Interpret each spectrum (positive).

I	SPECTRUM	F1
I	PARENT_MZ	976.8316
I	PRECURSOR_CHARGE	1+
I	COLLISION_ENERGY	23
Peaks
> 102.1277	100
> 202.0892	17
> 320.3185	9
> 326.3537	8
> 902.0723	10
The ion is C63H110NO6+. Likely class: Glycerolipids. Observed at 10.9 min.

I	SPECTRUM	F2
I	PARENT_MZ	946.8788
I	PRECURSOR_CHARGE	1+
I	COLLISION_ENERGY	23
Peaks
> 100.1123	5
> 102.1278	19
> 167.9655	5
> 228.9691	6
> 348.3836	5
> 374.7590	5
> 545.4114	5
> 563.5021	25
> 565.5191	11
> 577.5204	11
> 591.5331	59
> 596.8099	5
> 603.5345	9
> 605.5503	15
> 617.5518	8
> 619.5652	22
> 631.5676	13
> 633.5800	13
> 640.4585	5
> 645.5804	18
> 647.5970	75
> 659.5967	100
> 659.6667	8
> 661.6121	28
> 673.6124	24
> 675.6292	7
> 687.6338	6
The ion is C60H116NO6+. Likely class: Glycerolipids. Observed at 13.3 min.
Fragment ions: m/z 563.5021 C36H67O4+; m/z 565.5191 C36H69O4+; m/z 577.5204 C37H69O4+; m/z 591.5331 C38H71O4+; m/z 603.5345 C39H71O4+; m/z 605.5503 C39H73O4+; m/z 617.5518 C40H73O4+; m/z 619.5652 C40H75O4+; m/z 631.5676 C41H75O4+; m/z 633.5800 C41H77O4+; m/z 645.5804 C42H77O4+; m/z 647.5970 C42H79O4+; m/z 659.5967 C43H79O4+; m/z 661.6121 C43H81O4+; m/z 673.6124 C44H81O4+; m/z 675.6292 C44H83O4+

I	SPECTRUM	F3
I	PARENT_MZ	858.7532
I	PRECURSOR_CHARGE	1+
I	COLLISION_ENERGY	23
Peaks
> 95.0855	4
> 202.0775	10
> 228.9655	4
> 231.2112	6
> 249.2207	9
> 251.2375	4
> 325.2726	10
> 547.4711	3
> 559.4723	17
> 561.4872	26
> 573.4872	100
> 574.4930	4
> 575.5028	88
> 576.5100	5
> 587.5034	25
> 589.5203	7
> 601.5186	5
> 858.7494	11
Lipid: TG 51:4 (C54H96O6, [M+NH4]+). Sum composition; the individual chains are not resolved. Observed at 11.5 min.
Fragment ions: m/z 202.0775 C16H10+•; m/z 231.2112 C17H27+; m/z 249.2207 C17H29O+; m/z 251.2375 C17H31O+; m/z 325.2726 C20H37O3+; m/z 559.4723 C36H63O4+; m/z 561.4872 C36H65O4+; m/z 573.4872 C37H65O4+; m/z 575.5028 C37H67O4+; m/z 587.5034 C38H67O4+; m/z 589.5203 C38H69O4+; m/z 601.5186 C39H69O4+; m/z 858.7494 C54H100NO6+ precursor

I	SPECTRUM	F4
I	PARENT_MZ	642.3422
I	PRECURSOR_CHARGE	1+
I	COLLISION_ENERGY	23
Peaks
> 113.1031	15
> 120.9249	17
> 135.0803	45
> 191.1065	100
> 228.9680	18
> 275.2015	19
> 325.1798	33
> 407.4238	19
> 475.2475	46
C39H48NO7+; most likely C39H44O7 as [M+NH4]+. No structure assigned. Likely class: Benzene and substituted derivatives. Observed at 26.7 min.
Fragment ions: m/z 135.0803 C9H11O+; m/z 191.1065 C12H15O2+; m/z 325.1798 C21H25O3+; m/z 475.2475 C30H35O5+
Possible structures for C39H44O7 [M+NH4]+ (probability): 46% CC(C)(c1ccc(OCC(O)COc2ccc(C(C)(C)c3ccc(OCC4CO4)cc3)cc2)cc1)c1ccc(OCC2CO2)cc1; 54% none of these

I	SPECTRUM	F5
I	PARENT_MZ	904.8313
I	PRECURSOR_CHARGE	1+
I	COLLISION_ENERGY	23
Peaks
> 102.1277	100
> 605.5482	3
The ion is C57H110NO6+. Likely class: Glycerolipids. Observed at 11.4 min.

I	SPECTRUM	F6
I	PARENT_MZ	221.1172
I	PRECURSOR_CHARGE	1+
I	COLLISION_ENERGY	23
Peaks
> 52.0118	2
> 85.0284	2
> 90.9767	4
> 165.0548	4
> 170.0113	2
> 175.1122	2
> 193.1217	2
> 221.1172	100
The ion is C13H17O3+. Observed at 26.5 min.
Fragment ions: m/z 85.0284 C4H5O2+; m/z 165.0548 C9H9O3+ (loss of C4H8); m/z 175.1122 C12H15O+ (loss of CH2O2); m/z 193.1217 C12H17O2+ (loss of CO); m/z 221.1172 C13H17O3+ precursor

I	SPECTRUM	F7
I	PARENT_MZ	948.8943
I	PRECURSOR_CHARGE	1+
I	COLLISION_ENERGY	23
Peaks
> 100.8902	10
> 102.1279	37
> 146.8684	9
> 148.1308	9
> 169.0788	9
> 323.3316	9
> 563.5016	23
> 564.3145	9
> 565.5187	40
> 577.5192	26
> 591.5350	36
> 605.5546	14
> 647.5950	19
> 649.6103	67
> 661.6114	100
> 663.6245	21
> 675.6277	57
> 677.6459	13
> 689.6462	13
The ion is C60H118NO6+. Likely class: Glycerolipids. Observed at 13.6 min.
Fragment ions: m/z 323.3316 C22H43O+; m/z 563.5016 C36H67O4+; m/z 565.5187 C36H69O4+; m/z 577.5192 C37H69O4+; m/z 591.5350 C38H71O4+; m/z 661.6114 C43H81O4+; m/z 675.6277 C44H83O4+; m/z 677.6459 C44H85O4+; m/z 689.6462 C45H85O4+

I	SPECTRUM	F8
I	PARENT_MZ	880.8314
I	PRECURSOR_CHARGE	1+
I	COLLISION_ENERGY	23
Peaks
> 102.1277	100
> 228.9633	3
The ion is C55H110NO6+. Observed at 11.7 min.

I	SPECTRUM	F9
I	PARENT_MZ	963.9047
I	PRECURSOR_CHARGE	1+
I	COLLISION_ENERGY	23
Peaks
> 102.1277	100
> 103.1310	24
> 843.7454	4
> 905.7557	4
The ion is C60H119N2O6+. Another ion of the same compound would help confirm this. Observed at 12.3 min.
Fragment ions: m/z 102.1277 C6H16N+

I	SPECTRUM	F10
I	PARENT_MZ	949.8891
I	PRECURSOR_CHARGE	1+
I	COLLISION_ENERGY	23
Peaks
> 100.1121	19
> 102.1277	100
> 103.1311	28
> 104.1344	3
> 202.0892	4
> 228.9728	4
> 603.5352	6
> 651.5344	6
The ion is C59H117N2O6+. Another ion of the same compound would help confirm this. Observed at 12.1 min.
Fragment ions: m/z 100.1121 C6H14N+; m/z 102.1277 C6H16N+

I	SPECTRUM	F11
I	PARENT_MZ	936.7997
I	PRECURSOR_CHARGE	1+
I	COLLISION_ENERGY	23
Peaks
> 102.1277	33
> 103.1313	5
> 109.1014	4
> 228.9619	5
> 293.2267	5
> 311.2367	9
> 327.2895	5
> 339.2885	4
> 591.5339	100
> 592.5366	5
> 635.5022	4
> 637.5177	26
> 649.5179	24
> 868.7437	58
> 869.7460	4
The ion is C60H106NO6+. Likely class: Glycerolipids. Observed at 12.1 min.
Fragment ions: m/z 293.2267 C22H29+; m/z 311.2367 C22H31O+; m/z 327.2895 C20H39O3+; m/z 339.2885 C21H39O3+; m/z 591.5339 C38H71O4+; m/z 635.5022 C42H67O4+; m/z 637.5177 C42H69O4+; m/z 649.5179 C43H69O4+

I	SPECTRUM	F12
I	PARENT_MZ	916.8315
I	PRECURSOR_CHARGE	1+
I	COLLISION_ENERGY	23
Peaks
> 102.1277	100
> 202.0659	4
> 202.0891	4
The ion is C58H110NO6+. Observed at 11.3 min.

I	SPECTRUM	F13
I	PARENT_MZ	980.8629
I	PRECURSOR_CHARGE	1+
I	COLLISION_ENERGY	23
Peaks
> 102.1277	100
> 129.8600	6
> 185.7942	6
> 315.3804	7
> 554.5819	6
The ion is C63H114NO6+. Observed at 14.4 min.

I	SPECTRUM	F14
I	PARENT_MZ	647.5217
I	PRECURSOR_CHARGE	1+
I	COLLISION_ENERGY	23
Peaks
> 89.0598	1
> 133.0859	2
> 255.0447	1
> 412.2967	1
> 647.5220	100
Ion formula probably C38H72NaO6+. Observed at 14.8 min.

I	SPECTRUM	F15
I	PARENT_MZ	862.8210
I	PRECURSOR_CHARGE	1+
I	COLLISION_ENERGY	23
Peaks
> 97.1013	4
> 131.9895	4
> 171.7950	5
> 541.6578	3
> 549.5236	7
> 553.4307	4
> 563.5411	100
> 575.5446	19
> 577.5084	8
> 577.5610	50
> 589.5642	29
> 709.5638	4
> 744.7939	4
Ion formula probably C55H108NO5+. Observed at 12.9 min.
Fragment ions: m/z 97.1013 C7H13+; m/z 549.5236 C36H69O3+; m/z 563.5411 C37H71O3+; m/z 744.7939 C51H102NO+

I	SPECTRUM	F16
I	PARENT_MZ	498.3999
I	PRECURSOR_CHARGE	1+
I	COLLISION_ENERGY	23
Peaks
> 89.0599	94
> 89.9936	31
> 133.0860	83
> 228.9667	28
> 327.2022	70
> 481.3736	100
C25H56NO8+; most likely C25H52O8 as [M+NH4]+. No structure assigned. Likely class: Organooxygen compounds. Observed at 26.7 min.
Fragment ions: m/z 89.0599 C4H9O2+; m/z 133.0860 C6H13O3+; m/z 327.2022 C14H31O8+; m/z 481.3736 C25H53O8+ (loss of NH3)
Possible structures for C25H52O8 [M+NH4]+ (probability): 51% CCCCCCCCCCCOCCOCCOCCOCCOCCOCCOCCO; 49% none of these

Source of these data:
Sample origin: Homo sapiens
Instrument: Thermo Orbitrap Exploris 240
Sample metadata: time: 72 hours post infection; strain: HFF-hTERT fibroblasts; material: cultured fibroblast cells; treatment: HCMV infection (TB40/E-GFP); sample source: Primary human fibroblast cells (HFF)
Data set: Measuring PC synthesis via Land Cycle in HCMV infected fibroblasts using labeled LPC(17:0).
